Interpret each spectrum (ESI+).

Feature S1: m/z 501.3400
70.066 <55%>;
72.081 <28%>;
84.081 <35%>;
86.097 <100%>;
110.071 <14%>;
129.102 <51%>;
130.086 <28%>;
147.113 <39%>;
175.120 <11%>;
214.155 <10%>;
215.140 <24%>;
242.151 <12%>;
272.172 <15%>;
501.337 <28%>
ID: Ion formula C23H45N6O6+; adduct and structure open. Likely class: Polypeptides. Observed at 26 s.

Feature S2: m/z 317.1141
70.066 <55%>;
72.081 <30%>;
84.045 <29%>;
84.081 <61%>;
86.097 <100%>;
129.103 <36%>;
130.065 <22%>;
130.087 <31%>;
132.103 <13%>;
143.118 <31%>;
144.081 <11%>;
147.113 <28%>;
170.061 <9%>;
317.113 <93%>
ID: Ion formula C11H22N2NaO5S+; adduct and structure open. This ion alone may not settle the call. Observed at 30 s.

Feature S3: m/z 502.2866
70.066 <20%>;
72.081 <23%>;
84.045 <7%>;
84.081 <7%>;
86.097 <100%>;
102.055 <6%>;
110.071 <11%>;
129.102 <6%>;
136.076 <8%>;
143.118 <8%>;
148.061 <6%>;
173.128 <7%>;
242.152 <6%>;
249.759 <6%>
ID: Ion formula C22H40N5O8+; adduct and structure open. This ion alone may not settle the call. Observed at 142 s.

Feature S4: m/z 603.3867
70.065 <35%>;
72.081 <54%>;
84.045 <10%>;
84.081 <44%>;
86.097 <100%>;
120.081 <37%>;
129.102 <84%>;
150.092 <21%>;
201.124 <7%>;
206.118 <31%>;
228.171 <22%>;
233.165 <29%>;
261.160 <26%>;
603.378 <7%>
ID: Assigned ions: 129.102 C6H13N2O+, 86.097 C5H12N+, 84.081 C5H10N+, 72.081 C4H10N+. C31H51N6O6+; most likely C31H50N6O6 as [M+H]+. No structure assigned. Observed at 162 s.
Ranked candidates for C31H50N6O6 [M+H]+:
7% CCC(C)C(NC(=O)C(N)Cc1ccccc1)C(=O)NC(C(=O)NC(CCCCN)C(=O)N1CCCC1C(=O)O)C(C)C (in silico)
4% CCC(C)C(N)C(=O)NC(Cc1ccccc1)C(=O)NC(C(=O)NC(CCCCN)C(=O)N1CCCC1C(=O)O)C(C)C (in silico)
89% none of these

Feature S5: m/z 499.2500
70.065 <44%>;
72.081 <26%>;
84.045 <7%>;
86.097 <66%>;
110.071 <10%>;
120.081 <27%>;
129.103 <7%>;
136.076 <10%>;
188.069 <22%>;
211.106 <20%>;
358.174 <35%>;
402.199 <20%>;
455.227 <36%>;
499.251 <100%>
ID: Main product ions: 455.227 C22H32N4NaO5+, 86.097 C5H12N+, 70.065 C4H8N+. C24H36N4NaO6+; most likely C24H36N4O6 as [M+Na]+. No structure assigned. Observed at 185 s.
Ranked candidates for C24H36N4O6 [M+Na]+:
10% CCC(C)C(N)C(=O)NC(C(=O)NC(Cc1ccccc1)C(=O)N1CCCC1C(=O)O)C(C)O (in silico)
4% CCC(C)C(NC(=O)C(N)C(C)O)C(=O)NC(Cc1ccccc1)C(=O)N1CCCC1C(=O)O (in silico)
86% none of these

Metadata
Sample origin: Mus musculus
Instrument: Q Exactive
Material: caecum
Extract: methanol-water (1:1)
Method: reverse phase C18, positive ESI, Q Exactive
Project: ABX 3D Mouse Plates 1-16
Tags: 3DMouse
